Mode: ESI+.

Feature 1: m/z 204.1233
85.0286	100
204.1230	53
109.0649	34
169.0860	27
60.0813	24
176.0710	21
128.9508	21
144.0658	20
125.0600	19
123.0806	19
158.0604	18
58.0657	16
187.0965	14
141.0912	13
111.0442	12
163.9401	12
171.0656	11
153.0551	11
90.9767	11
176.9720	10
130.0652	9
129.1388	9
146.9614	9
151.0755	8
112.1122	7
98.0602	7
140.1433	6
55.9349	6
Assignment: Ion formula C9H18NO4+; adduct and structure open. (p = 1.00). Elutes at 27 s.
Assigned peaks: 58.0657: C3H8N+ (C6H10O4 lost) | 60.0813: C3H10N+ (C6H8O4 lost) | 85.0286: C4H5O2+ (C5H13NO2 lost) | 98.0602: C5H8NO+ (C4H10O3 lost) | 109.0649: C7H9O+ (C2H9NO3 lost) | 111.0442: C6H7O2+ (C3H11NO2 lost) | 112.1122: C7H14N+ (C2H4O4 lost) | 123.0806: C8H11O+ (CH7NO3 lost) | 125.0600: C7H9O2+ (C2H9NO2 lost) | 141.0912: C8H13O2+ (CH5NO2 lost) | 144.0658: C6H10NO3+ (C3H8O lost) | 151.0755: C9H11O2+ (2 H2O + NH3 lost) | 169.0860: C9H13O3+ (H2O + NH3 lost) | 187.0965: C9H15O4+ (NH3 lost) | 204.1230: precursor

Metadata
Source: Mus musculus
Instrument: Q Exactive
Method: C18 positive mode DDA Q Exactive
Material: serum
Study: Maternal Infant Mouse Antibiotics
